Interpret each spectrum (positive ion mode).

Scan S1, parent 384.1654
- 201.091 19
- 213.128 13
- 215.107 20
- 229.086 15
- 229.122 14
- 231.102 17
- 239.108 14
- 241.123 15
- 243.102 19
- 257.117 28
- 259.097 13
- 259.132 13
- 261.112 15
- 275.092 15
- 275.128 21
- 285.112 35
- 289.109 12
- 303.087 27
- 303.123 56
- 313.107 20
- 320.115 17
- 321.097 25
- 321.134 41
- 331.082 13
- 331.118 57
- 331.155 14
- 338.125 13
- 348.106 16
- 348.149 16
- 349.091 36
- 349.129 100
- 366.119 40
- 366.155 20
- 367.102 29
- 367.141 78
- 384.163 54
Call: Unknown. Retention time: 3.4 min.

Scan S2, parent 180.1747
- 79.055 19 C6H7+
- 81.070 26 C6H9+ (loss of C6H13N)
- 82.066 17 C5H8N+ (loss of C7H14)
- 83.086 7 C6H11+ (loss of C6H11N)
- 84.081 12 C5H10N+ (loss of C7H12)
- 91.055 8 C7H7+ (loss of C5H15N)
- 93.070 32 C7H9+ (loss of C5H13N)
- 95.086 13 C7H11+ (loss of C5H11N)
- 96.082 27 C6H10N+ (loss of C6H12)
- 97.102 5 C7H13+ (loss of C5H9N)
- 98.061 6
- 107.086 41 C8H11+ (loss of C4H11N)
- 109.102 11 C8H13+ (loss of C4H9N)
- 110.097 19 C7H12N+ (loss of C5H10)
- 120.081 24
- 121.101 10 C9H13+ (loss of C3H9N)
- 124.112 9 C8H14N+ (loss of C4H8)
- 133.101 4
- 134.105 18
- 135.117 14 C10H15+ (loss of C2H7N)
- 136.076 6
- 138.101 4
- 142.136 4
- 152.071 5
- 152.107 5
- 152.143 35 C10H18N+ (loss of C2H4)
- 162.055 4
- 162.091 10
- 163.148 7
- 180.175 100 C12H22N+ (precursor)
Call: Ion formula C12H22N+; adduct and structure open. May be an in-source fragment. Estimated probability 1.00. Retention time: 7.4 min.

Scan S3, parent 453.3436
- 83.050 1
- 83.086 3 C6H11+
- 100.076 1
- 100.113 33 C6H14N+
- 109.065 1
- 111.045 3 C6H7O2+
- 127.087 2 C6H11N2O+
- 128.071 3 C6H10NO2+
- 139.087 3 C7H11N2O+
- 140.071 2 C7H10NO2+
- 147.117 1
- 182.154 10 C11H20NO+
- 209.165 29 C12H21N2O+
- 210.149 26 C12H20NO2+
- 226.191 13 C12H24N3O+
- 227.175 2
- 228.159 2 C12H22NO3+
- 241.123 1
- 255.102 1
- 269.118 1
- 283.133 1
- 311.128 1
- 326.280 5
- 335.245 2 C18H31N4O2+
- 336.228 10 C18H30N3O3+
- 371.151 2
- 372.150 1
- 389.161 2
- 390.164 2
- 417.157 2
- 417.322 2
- 418.155 3
- 435.173 3
- 435.333 36 C24H43N4O3+ (loss of H2O)
- 436.165 3
- 453.344 100 C24H45N4O4+ (precursor)
Call: Ion formula C24H45N4O4+; adduct and structure open. Likely class: Lactams. Estimated probability 1.00. Retention time: 4.7 min.

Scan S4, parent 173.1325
- 79.055 5 C6H7+ (loss of C7H10)
- 81.070 16 C6H9+ (loss of C7H8)
- 85.029 3
- 85.066 4
- 86.097 5
- 91.055 9 C7H7+ (loss of C6H10)
- 93.070 3 C7H9+ (loss of C6H8)
- 95.086 12 C7H11+ (loss of C6H6)
- 100.076 8
- 100.112 23
- 105.070 8 C8H9+ (loss of C5H8)
- 109.102 8 C8H13+ (loss of C5H4)
- 110.105 4
- 115.055 3 C9H7+ (loss of C4H10)
- 117.070 13 C9H9+ (loss of C4H8)
- 122.019 9
- 127.075 5
- 128.144 15
- 130.077 3
- 131.086 59 C10H11+ (loss of C3H6)
- 132.004 4
- 141.091 14
- 143.086 3 C11H11+ (loss of C2H6)
- 145.065 5
- 145.101 30 C11H13+ (loss of C2H4)
- 150.014 11
- 155.107 3
- 158.072 6
- 158.109 8 C12H14+•
- 173.133 100 C13H17+ (precursor)
Call: Ion formula C13H17+; adduct and structure open. Estimated probability 0.99. Retention time: 7.4 min.

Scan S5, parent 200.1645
- 79.055 8 C6H7+
- 81.071 100 C6H9+
- 83.050 3
- 83.086 7 C6H11+
- 85.065 47 C5H9O+
- 91.055 11 C7H7+
- 93.070 5 C7H9+
- 95.086 100 C7H11+
- 97.065 8 C6H9O+
- 97.102 3
- 99.081 9 C6H11O+
- 101.060 1
- 105.070 14 C8H9+ (loss of C3H13NO2)
- 107.086 6 C8H11+ (loss of C3H11NO2)
- 109.065 2
- 109.102 2
- 111.081 1
- 119.086 15 C9H11+ (loss of C2H11NO2)
- 121.101 14 C9H13+ (loss of C2H9NO2)
- 123.081 3
- 123.117 15 C9H15+ (loss of C2H7NO2)
- 127.076 2
- 135.117 3
- 137.133 8 C10H17+ (loss of CH5NO2)
- 147.117 55 C11H15+ (loss of 2 H2O + NH3)
- 153.127 1
- 165.127 40 C11H17O+ (loss of H2O + NH3)
- 182.154 2
- 183.138 18 C11H19O2+ (loss of NH3)
- 200.165 7 C11H22NO2+ (precursor)
Call: Ion formula C11H22NO2+; adduct and structure open. Estimated probability 0.96. Retention time: 7.7 min.

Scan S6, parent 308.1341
- 83.050 46 C5H7O+
- 84.045 66 C4H6NO+
- 94.066 34 C6H8N+
- 97.029 36 C5H5O2+
- 98.060 39 C5H8NO+
- 110.061 41 C6H8NO+
- 111.045 63 C6H7O2+
- 125.060 35 C7H9O2+
- 126.056 76 C6H8NO2+
- 128.071 37 C6H10NO2+
- 130.087 33 C6H12NO2+
- 134.060 44 C8H8NO+
- 135.044 100 C8H7O2+
- 136.040 34 C7H6NO2+
- 138.055 56 C7H8NO2+
- 140.071 39 C7H10NO2+
- 142.087 35 C7H12NO2+
- 146.081 37 C6H12NO3+
- 152.071 68 C8H10NO2+
- 153.055 43 C8H9O3+
- 166.087 38 C9H12NO2+
- 167.071 36 C9H11O3+
- 168.066 38 C8H10NO3+
- 180.066 40 C9H10NO3+
- 181.050 58 C9H9O4+
- 184.097 62 C9H14NO3+
- 195.065 66
- 246.113 32
- 258.098 38 C11H16NO6+ (loss of CH6O2)
- 263.104 32
- 272.113 59 C12H18NO6+ (loss of 2 H2O)
- 276.108 40 C11H18NO7+ (loss of CH4O)
- 276.144 49
- 290.124 76 C12H20NO7+ (loss of H2O)
- 291.099 42
- 291.134 56
Call: C12H22NO8+; most likely C12H21NO8 as [M+H]+. No structure assigned. Likely class: Organooxygen compounds. Estimated probability 0.93. Retention time: 0.9 min.

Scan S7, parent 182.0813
- 91.055 12 C7H7+ (loss of C2H5NO3)
- 95.050 5 C6H7O+ (loss of C3H5NO2)
- 119.049 26 C8H7O+ (loss of CH5NO2)
- 122.060 1
- 123.044 40 C7H7O2+ (loss of C2H5NO)
- 133.050 2
- 136.076 100 C8H10NO+ (loss of CH2O2)
- 140.071 1
- 147.044 20 C9H7O2+ (loss of H2O + NH3)
- 164.070 2
- 164.107 1
- 165.055 39 C9H9O3+ (loss of NH3)
- 182.081 7 C9H12NO3+ (precursor)
Call: [M+H]+ of Tyrosine (C9H11NO3); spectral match. NC(Cc1ccc(O)cc1)C(=O)O No standard was run, so an isomer is possible. Class: Organic acids and derivatives / Carboxylic acids and derivatives. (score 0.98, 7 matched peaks). Retention time: 0.9 min.

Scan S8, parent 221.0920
- 94.065 2
- 95.049 1
- 97.028 1
- 105.070 1
- 111.044 2
- 112.047 1
- 129.074 1
- 130.065 21 C9H8N+ (loss of C2H5NO3)
- 132.044 9 C8H6NO+ (loss of C3H7NO2)
- 147.116 1
- 157.076 10 C10H9N2+ (loss of CH2O2 + H2O)
- 158.060 38 C10H8NO+ (loss of CH5NO2)
- 161.096 2
- 165.055 1
- 171.085 2
- 175.087 100 C10H11N2O+ (loss of CH2O2)
- 176.070 2
- 177.102 4
- 179.106 1
- 186.055 2
- 193.098 1
- 203.083 4
- 203.121 2
- 204.066 4 C11H10NO3+ (loss of NH3)
- 221.093 32 C11H13N2O3+ (precursor)
Call: Ion formula C11H13N2O3+; adduct and structure open. Likely class: Indoles and derivatives. Estimated probability 1.00. Retention time: 1.6 min.

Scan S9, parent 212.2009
- 81.071 10 C6H9+
- 83.086 7 C6H11+
- 85.102 3 C6H13+
- 95.086 11 C7H11+
- 96.081 4 C6H10N+
- 97.102 10 C7H13+
- 100.076 5 C5H10NO+
- 107.087 5 C8H11+
- 109.102 5 C8H13+
- 111.081 5 C7H11O+
- 121.102 8
- 124.113 5 C8H14N+ (loss of C5H12O)
- 126.128 5 C8H16N+ (loss of C5H10O)
- 134.042 3
- 135.118 6 C10H15+ (loss of C3H11NO)
- 141.139 5
- 149.133 4 C11H17+ (loss of C2H9NO)
- 153.998 4
- 155.144 9 C10H19O+ (loss of C3H7N)
- 170.105 4
- 176.106 6
- 177.164 13 C13H21+ (loss of H2O + NH3)
- 180.111 4
- 195.174 4 C13H23O+ (loss of NH3)
- 212.200 100 C13H26NO+ (precursor)
Call: Ion formula C13H26NO+; adduct and structure open. Estimated probability 0.97. Retention time: 7.6 min.

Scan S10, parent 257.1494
- 84.045 56 C4H6NO+
- 86.097 100 C5H12N+
- 107.086 1
- 113.071 2
- 129.066 10 C5H9N2O2+
- 141.066 9 C6H9N2O2+
- 146.118 62 C7H16NO2+
- 151.076 1
- 152.107 2
- 197.129 78 C10H17N2O2+ (loss of C2H4O2)
- 225.123 6 C11H17N2O3+ (loss of CH4O)
- 240.101 1
- 257.151 8 C12H21N2O4+ (precursor)
Call: C12H21N2O4+; most likely C12H20N2O4 as [M+H]+. No structure assigned. Likely class: Carboxylic acids and derivatives. Estimated probability 0.72. Retention time: 4.8 min.
Ranked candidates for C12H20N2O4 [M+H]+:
- Pyroglutamylleucine methyl ester, COC(=O)C(CC(C)C)NC(=O)C1CCC(=O)N1 (0.18)
- something else (0.82)

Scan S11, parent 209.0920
- 87.045 32
- 89.060 13
- 91.055 5
- 94.066 92 C6H8N+
- 99.008 12 C4H3O3+
- 99.044 4
- 103.039 33
- 103.076 6
- 104.050 6 C7H6N+
- 107.086 6
- 113.060 16
- 118.066 18 C8H8N+ (loss of C2H5NO3)
- 119.086 5
- 120.045 23 C7H6NO+ (loss of C3H7NO2)
- 121.065 5
- 131.070 8
- 132.044 7 C8H6NO+ (loss of C2H7NO2)
- 135.080 6
- 136.076 44 C8H10NO+ (loss of C2H3NO2)
- 141.054 5
- 145.101 4
- 146.060 73 C9H8NO+ (loss of CH5NO2)
- 149.096 7
- 150.055 31 C8H8NO2+ (loss of C2H5NO)
- 150.091 7
- 163.084 12
- 163.097 9
- 163.112 9
- 164.071 13 C9H10NO2+ (loss of CH3NO)
- 167.082 4
- 174.055 45 C10H8NO2+ (loss of H2O + NH3)
- 181.098 6
- 191.082 37
- 191.118 7
- 192.065 55 C10H10NO3+ (loss of NH3)
- 209.092 100 C10H13N2O3+ (precursor)
Call: Formula C10H12N2O3, ion [M+H]+. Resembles Kynurenine (Nc1ccccc1C(=O)CC(N)C(=O)O) but not peak for peak; possibly an isomer. (Organic oxygen compounds / Organooxygen compounds). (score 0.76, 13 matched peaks). Retention time: 1.4 min.

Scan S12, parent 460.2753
- 87.045 5 C4H7O2+
- 89.060 42 C4H9O2+
- 103.040 3
- 117.055 100 C5H9O3+
- 133.086 31 C6H13O3+
- 161.081 11 C7H13O4+
- 177.112 7 C8H17O4+
- 203.106 2
- 205.086 2
- 231.101 3
- 245.118 3
- 257.118 3
- 259.096 3
- 273.113 3
- 301.108 3
- 305.103 3
- 315.123 4
- 319.118 4
- 329.102 3
- 333.134 3
- 343.118 3
- 343.155 3
- 347.112 4
- 351.144 3
- 361.128 7
- 361.166 3
- 365.123 5
- 379.139 10
- 389.116 4
- 389.168 3
- 393.116 3
- 397.149 5
- 407.128 7
- 407.172 5
- 425.141 10
- 443.246 4
Call: C19H42NO11+; most likely C19H38O11 as [M+NH4]+. No structure assigned. Likely class: Carboxylic acids and derivatives. Estimated probability 0.99. Retention time: 4.5 min.
Ranked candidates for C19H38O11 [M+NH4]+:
- COC(=O)COCCOCCOCCOCCOCCOCCOCCOCCO (0.23)
- O=C(O)CCOCCOCCOCCOCCOCCOCCOCCOCCO (0.07)
- something else (0.70)

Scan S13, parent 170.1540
- 79.055 8 C6H7+ (loss of C4H13NO)
- 81.071 19 C6H9+ (loss of C4H11NO)
- 82.066 17 C5H8N+ (loss of C5H12O)
- 83.050 17 C5H7O+ (loss of C5H13N)
- 83.086 10 C6H11+ (loss of C4H9NO)
- 84.045 9 C4H6NO+ (loss of C6H14)
- 86.061 16 C4H8NO+ (loss of C6H12)
- 93.070 16 C7H9+ (loss of C3H11NO)
- 95.086 24 C7H11+ (loss of C3H9NO)
- 96.904 4
- 97.065 27 C6H9O+ (loss of C4H11N)
- 98.061 9 C5H8NO+ (loss of C5H12)
- 100.076 20 C5H10NO+ (loss of C5H10)
- 103.996 4
- 107.086 24 C8H11+ (loss of C2H9NO)
- 109.102 11 C8H13+ (loss of C2H7NO)
- 110.061 21
- 111.044 18
- 111.081 11 C7H11O+ (loss of C3H9N)
- 111.117 16 C8H15+ (loss of C2H5NO)
- 114.092 15 C6H12NO+ (loss of C4H8)
- 124.076 19
- 124.112 7 C8H14N+ (loss of C2H6O)
- 125.108 5
- 125.117 7
- 128.071 49
- 128.144 14 C8H18N+ (loss of C2H2O)
- 135.117 47 C10H15+ (loss of H2O + NH3)
- 152.071 17
- 152.108 5
- 153.127 56 C10H17O+ (loss of NH3)
- 170.154 100 C10H20NO+ (precursor)
Call: Ion formula C10H20NO+; adduct and structure open. Estimated probability 1.00. Retention time: 7.4 min.

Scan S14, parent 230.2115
- 79.055 8 C6H7+
- 81.071 35 C6H9+
- 83.050 4 C5H7O+
- 83.086 37 C6H11+
- 85.065 5 C5H9O+
- 85.102 6 C6H13+
- 86.061 4 C4H8NO+
- 93.070 18 C7H9+
- 95.086 48 C7H11+
- 97.065 20 C6H9O+
- 97.102 49 C7H13+
- 99.081 5 C6H11O+
- 100.076 7 C5H10NO+
- 101.060 4
- 107.086 25 C8H11+
- 109.102 19 C8H13+
- 111.081 19 C7H11O+
- 111.117 15 C8H15+
- 114.092 6 C6H12NO+
- 115.076 5 C6H11O2+
- 121.101 49 C9H13+
- 123.117 7 C9H15+
- 125.096 19 C8H13O+
- 129.091 5 C7H13O2+
- 135.117 36 C10H15+ (loss of C3H13NO2)
- 137.133 4
- 139.112 19
- 149.132 6 C11H17+ (loss of C2H11NO2)
- 153.128 10 C10H17O+ (loss of C3H11NO)
- 153.163 3
- 177.164 100 C13H21+ (loss of 2 H2O + NH3)
- 195.174 56 C13H23O+ (loss of H2O + NH3)
- 198.149 6
- 212.201 28 C13H26NO+ (loss of H2O)
- 213.185 7 C13H25O2+ (loss of NH3)
- 230.211 14 C13H28NO2+ (precursor)
Call: Ion formula C13H28NO2+; adduct and structure open. Likely class: Fatty Acyls. Estimated probability 0.99. Retention time: 7.6 min.

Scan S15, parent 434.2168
- 81.071 19 C6H9+
- 95.086 17 C7H11+
- 107.086 27 C8H11+
- 109.065 23 C7H9O+
- 109.102 17 C8H13+
- 119.086 21 C9H11+
- 121.101 18 C9H13+
- 123.080 17 C8H11O+
- 133.102 25 C10H13+
- 135.081 23 C9H11O+
- 145.101 23 C11H13+
- 155.071 18 C8H11O3+
- 159.117 21 C12H15+
- 161.096 17 C11H13O+
- 163.076 17 C10H11O2+
- 169.102 18 C13H13+
- 171.117 20 C13H15+
- 187.112 19 C13H15O+
- 211.112 19 C15H15O+
- 217.123 16 C14H17O2+
- 257.117 19
- 257.153 18
- 279.139 16
- 285.148 20 C18H21O3+
- 307.169 17
- 311.164 19 C20H23O3+
- 339.160 22 C21H23O4+ (loss of C2H9NO3)
- 353.175 39
- 353.212 19
- 357.170 30 C21H25O5+ (loss of C2H7NO2)
- 371.186 47 C22H27O5+ (loss of CH5NO2)
- 381.168 33
- 399.133 24
- 399.180 63
- 399.219 32
- 417.192 100 C23H29O7+ (loss of NH3)
Call: C23H32NO7+; most likely C23H28O7 as [M+NH4]+. No structure assigned. Estimated probability 0.93. Retention time: 7.7 min.

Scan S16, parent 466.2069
- 87.045 17 C4H7O2+
- 89.060 22 C4H9O2+
- 103.039 43 C4H7O3+
- 103.076 5 C5H11O2+
- 107.086 6 C8H11+
- 117.055 100 C5H9O3+
- 133.086 13 C6H13O3+
- 137.059 5 C8H9O2+
- 147.080 5 C10H11O+
- 161.081 9 C7H13O4+
- 241.123 6 C16H17O2+
- 267.139 6 C18H19O2+
- 297.149 6 C19H21O3+
- 311.129 7
- 311.165 6 C20H23O3+
- 321.147 5
- 325.144 8 C20H21O4+
- 339.159 9 C21H23O4+
- 343.155 6 C20H23O5+
- 353.138 8
- 357.170 6 C21H25O5+
- 367.153 11
- 367.192 7
- 371.149 9
- 385.165 20 C22H25O6+ (loss of CH7NO3)
- 385.211 6
- 389.161 7 C21H25O7+ (loss of C2H7NO2)
- 395.141 5
- 395.192 6
- 403.177 14 C22H27O7+ (loss of CH5NO2)
- 413.154 15
- 413.199 9
- 431.168 27
- 431.215 6
- 449.183 20 C23H29O9+ (loss of NH3)
- 466.204 7 C23H32NO9+ (precursor)
Call: C23H32NO9+; most likely C23H28O9 as [M+NH4]+. No structure assigned. Estimated probability 0.96. Retention time: 6.0 min.

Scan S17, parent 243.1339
- 84.045 83 C4H6NO+
- 86.097 100 C5H12N+
- 93.070 1
- 95.050 2
- 105.070 2
- 107.086 1
- 109.065 2
- 113.071 2
- 119.086 1 C9H11+
- 123.044 1
- 123.081 2
- 129.066 9 C5H9N2O2+
- 130.086 23 C6H12NO2+
- 132.102 78 C6H14NO2+
- 137.060 3
- 137.096 2
- 138.092 4 C8H12NO+
- 141.066 7
- 151.076 2
- 152.107 2 C9H14NO+ (loss of C2H5NO3)
- 155.118 3 C8H15N2O+ (loss of C3H4O3)
- 161.096 2
- 165.055 2
- 179.070 2
- 179.107 3
- 183.066 2
- 183.113 37 C9H15N2O2+ (loss of C2H4O2)
- 197.080 1
- 197.129 58 C10H17N2O2+ (loss of CH2O2)
- 198.113 2
- 207.101 2
- 211.108 2 C10H15N2O3+ (loss of CH4O)
- 225.075 1
- 225.128 3
- 226.052 1
- 243.135 13 C11H19N2O4+ (precursor)
Call: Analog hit: Pyroglutamylvaline | CC(C)C(NC(=O)C1CCC(=O)N1)C(=O)O | [M+H]+ | delta +14.0157 | +CH2. Ion C11H19N2O4+, neutral C11H18N2O4. Reads as one more CH2 (methylated form or homolog). The scaffold is a hypothesis. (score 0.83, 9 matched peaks). Retention time: 3.6 min.

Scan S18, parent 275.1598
- 83.061 9 C4H7N2+
- 83.086 9 C6H11+
- 84.045 34 C4H6NO+
- 86.097 6 C5H12N+
- 93.070 1
- 101.071 17 C4H9N2O+
- 102.055 2
- 107.086 1
- 109.065 2
- 110.060 2
- 111.081 100 C7H11O+
- 125.060 1
- 128.107 20 C7H14NO+
- 129.066 46 C5H9N2O2+
- 130.050 73 C5H8NO3+
- 132.102 2
- 147.076 45 C5H11N2O3+
- 152.070 3
- 173.057 1
- 194.118 2
- 211.145 2
- 212.129 2
- 229.136 6
- 230.117 2
- 231.112 2
- 231.149 2
- 233.129 5
- 239.140 6 C12H19N2O3+ (loss of 2 H2O)
- 240.099 2
- 240.123 9
- 243.076 2
- 243.113 5
- 257.092 5
- 257.127 22 C12H19NO5+•
- 257.150 28 C12H21N2O4+ (loss of H2O)
- 258.108 2
Call: C12H23N2O5+; most likely C12H22N2O5 as [M+H]+. No structure assigned. Likely class: Carboxylic acids and derivatives. Estimated probability 0.97. Retention time: 3.0 min.
Ranked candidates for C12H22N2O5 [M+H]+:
- N(2)-(3-hydroxy-3-methylhexanoyl)-glutamine, CCCC(C)(O)CC(=O)NC(CCC(N)=O)C(=O)O (0.30)
- 5-amino-2-(3-hydroxyheptanoylamino)-5-oxopentanoic acid, CCCCC(O)CC(=O)NC(CCC(N)=O)C(=O)O (in silico) (0.03)
- something else (0.67)

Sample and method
Source given for the study: environmental samples
Instrument: Q Exactive
Study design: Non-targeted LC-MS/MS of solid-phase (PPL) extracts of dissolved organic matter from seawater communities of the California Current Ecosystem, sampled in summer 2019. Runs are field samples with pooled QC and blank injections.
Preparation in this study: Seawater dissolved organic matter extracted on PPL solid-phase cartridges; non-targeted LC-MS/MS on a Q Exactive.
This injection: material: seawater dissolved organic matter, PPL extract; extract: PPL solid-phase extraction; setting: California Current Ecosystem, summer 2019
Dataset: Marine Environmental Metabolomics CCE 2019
